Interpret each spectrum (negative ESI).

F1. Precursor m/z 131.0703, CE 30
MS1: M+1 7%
131.0703 100 precursor
85.0648 83 C5H9O- (CH2O2 lost)
ID: Composition C6H11O3-; not identified further. Estimated probability 1.00. tR 1.9 min.

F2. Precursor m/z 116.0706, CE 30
71.0491 100 C4H7O- (CH3NO lost)
99.9247 31
89.0135 16
ID: Composition C5H10NO2-; not identified further. Estimated probability 0.90. tR 2.1 min.

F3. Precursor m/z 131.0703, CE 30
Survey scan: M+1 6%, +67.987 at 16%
131.0704 100 precursor
85.0649 79 C5H9O- (CH2O2 lost)
59.0127 4 C2H3O2- (C4H8O lost)
ID: Composition C6H11O3-; not identified further. Estimated probability 1.00. tR 2.1 min.

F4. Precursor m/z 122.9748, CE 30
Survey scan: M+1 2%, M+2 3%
122.9747 100 precursor
79.9563 63
94.9798 58 CH3O3S- (CO lost)
64.9691 2
ID: C2H3O4S-; most likely C2H4O4S as [M-H]-. No structure assigned. Estimated probability 1.00. tR 2.1 min.
Possible structures for C2H4O4S [M-H]- (probability): Sulfoacetaldehyde, O=CCS(=O)(=O)O (39%); oxirane-2-sulfonic acid, O=S(=O)(O)C1CO1 (4%); not listed (57%)

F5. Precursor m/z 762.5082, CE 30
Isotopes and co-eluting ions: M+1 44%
255.2328 100
327.2327 38
283.2430 34
140.0109 12 C2H7NO4P-
196.0374 9 C5H11NO5P-
229.1956 7 C17H25-
452.2781 7 C28H38NO4-
78.9579 6 O3P-
59.0127 6 C2H3O2-
ID: Level 3: PE 16:0_22:6 | C43H74NO8P | [M-H]-. tR 2.0 min.

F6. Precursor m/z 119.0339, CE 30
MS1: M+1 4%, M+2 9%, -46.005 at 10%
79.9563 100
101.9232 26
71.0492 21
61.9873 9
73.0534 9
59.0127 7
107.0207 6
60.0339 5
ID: Unassigned. tR 2.1 min.

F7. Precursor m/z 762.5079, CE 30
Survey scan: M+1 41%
255.2327 100
327.2327 38
283.2430 33
140.0108 12 C2H7NO4P-
196.0374 9 C5H11NO5P-
452.2778 7 C28H38NO4-
229.1957 6 C17H25-
78.9579 6 O3P-
59.0127 6 C2H3O2-
ID: Head-group and chain ions give phosphatidylethanolamine: PE 16:0_22:6, C43H74NO8P, [M-H]-. Chain lengths come from the fragments; sn-positions and double-bond positions are open. tR 2.1 min.

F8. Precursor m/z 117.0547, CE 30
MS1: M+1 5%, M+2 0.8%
117.0547 100 precursor
71.0491 92 C4H7O- (CH2O2 lost)
99.9248 6
ID: Composition C5H9O3-; not identified further. Estimated probability 1.00. tR 2.6 min.

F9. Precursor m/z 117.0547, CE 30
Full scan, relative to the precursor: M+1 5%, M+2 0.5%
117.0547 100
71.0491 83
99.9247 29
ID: Unassigned. tR 1.9 min.

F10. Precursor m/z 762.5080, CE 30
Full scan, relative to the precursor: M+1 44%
255.2327 100
327.2327 37
283.2429 33
140.0108 13 C2H7NO4P-
196.0374 9 C5H11NO5P-
452.2781 7 C28H38NO4-
229.1957 7 C17H25-
78.9580 6 O3P-
59.0127 5 C2H3O2-
ID: Lipid: PE 16:0_22:6 (C43H74NO8P, [M-H]-). tR 1.8 min.

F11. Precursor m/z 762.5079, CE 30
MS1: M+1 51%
255.2327 100
327.2327 36
283.2429 31
140.0108 12 C2H7NO4P-
196.0374 9 C5H11NO5P-
229.1957 8 C17H25-
452.2779 6 C28H38NO4-
78.9579 6 O3P-
59.0127 5 C2H3O2-
303.2324 3
ID: phosphatidylethanolamine; PE 16:0_22:6; C43H74NO8P; [M-H]-. tR 2.2 min.

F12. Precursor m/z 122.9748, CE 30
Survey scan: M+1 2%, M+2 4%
122.9747 100 precursor
79.9563 62
94.9798 56 CH3O3S- (CO lost)
64.9691 2 HO2S- (C2H2O2 lost)
ID: C2H3O4S-; most likely C2H4O4S as [M-H]-. No structure assigned. Class: Organic sulfonic acids and derivatives. Estimated probability 1.00. tR 2.0 min.
Possible structures for C2H4O4S [M-H]- (probability): Sulfoacetaldehyde, O=CCS(=O)(=O)O (39%); oxirane-2-sulfonic acid, O=S(=O)(O)C1CO1 (4%); not listed (57%)

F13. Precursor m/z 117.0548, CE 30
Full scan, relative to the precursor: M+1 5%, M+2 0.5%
117.0546 100 precursor
71.0491 89 C4H7O- (CH2O2 lost)
99.9246 16
ID: Composition C5H9O3-; not identified further. Estimated probability 1.00. tR 2.0 min.

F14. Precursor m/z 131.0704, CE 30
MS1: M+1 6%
131.0704 100 precursor
85.0649 82 C5H9O- (CH2O2 lost)
ID: Composition C6H11O3-; not identified further. Estimated probability 1.00. tR 2.0 min.

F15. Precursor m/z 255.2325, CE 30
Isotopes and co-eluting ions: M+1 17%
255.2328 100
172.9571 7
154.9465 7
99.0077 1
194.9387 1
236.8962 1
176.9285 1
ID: Unassigned. tR 1.8 min.

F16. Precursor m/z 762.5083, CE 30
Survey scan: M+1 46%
255.2327 100
327.2327 36
283.2430 31
140.0109 11 C2H7NO4P-
196.0374 8 C5H11NO5P-
229.1958 7
452.2779 7 C28H38NO4-
78.9580 6 O3P-
59.0127 5 C2H3O2-
ID: PE 16:0_22:6, C43H74NO8P, [M-H]-; phosphatidylethanolamine by its class-specific fragments. tR 2.1 min.

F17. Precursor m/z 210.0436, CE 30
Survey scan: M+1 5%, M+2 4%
210.0436 100 precursor
150.0221 43 C4H8NO3S- (C2H4O2 lost)
80.9641 11 HO3S- (C6H11NO2 lost)
178.0171 5 C5H8NO4S- (CH4O lost)
79.9561 3
ID: Composition C6H12NO5S-; not identified further. Estimated probability 1.00. tR 2.0 min.

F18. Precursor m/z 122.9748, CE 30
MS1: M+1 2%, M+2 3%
122.9748 100 precursor
79.9563 61
94.9798 56 CH3O3S- (CO lost)
64.9691 2
ID: C2H3O4S-; most likely C2H4O4S as [M-H]-. No structure assigned. Class: Organic sulfonic acids and derivatives. Estimated probability 1.00. tR 2.2 min.
Possible structures for C2H4O4S [M-H]- (probability): Sulfoacetaldehyde, O=CCS(=O)(=O)O (39%); oxirane-2-sulfonic acid, O=S(=O)(O)C1CO1 (4%); not listed (57%)

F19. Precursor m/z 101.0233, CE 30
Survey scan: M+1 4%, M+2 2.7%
101.0234 100 precursor
57.0334 15 C3H5O- (CO2 lost)
73.0283 13 C3H5O2- (CO lost)
59.0126 10 C2H3O2- (C2H2O lost)
58.9950 10
ID: Composition C4H5O3-; not identified further. Estimated probability 0.91. tR 2.1 min.

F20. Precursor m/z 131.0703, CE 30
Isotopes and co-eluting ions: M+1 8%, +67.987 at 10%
131.0704 100 precursor
85.0648 72 C5H9O- (CH2O2 lost)
59.0127 2
ID: Composition C6H11O3-; not identified further. Estimated probability 1.00. tR 1.8 min.

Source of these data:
Sample origin: Mus musculus
Acquired on: Thermo Q Exactive HF-X Orbitrap
Preparation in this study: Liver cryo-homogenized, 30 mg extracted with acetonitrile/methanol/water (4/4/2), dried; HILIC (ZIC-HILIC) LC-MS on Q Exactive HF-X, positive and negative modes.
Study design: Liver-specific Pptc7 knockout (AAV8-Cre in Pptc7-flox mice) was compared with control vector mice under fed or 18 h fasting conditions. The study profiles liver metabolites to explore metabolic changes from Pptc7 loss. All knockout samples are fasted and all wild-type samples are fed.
Treatment: fasting 18 h
Extract: acetonitrile/methanol/water 4/4/2
Method: HILIC negative mode
Genotype: hepatic Pptc7 knockout
Material: Liver
Title: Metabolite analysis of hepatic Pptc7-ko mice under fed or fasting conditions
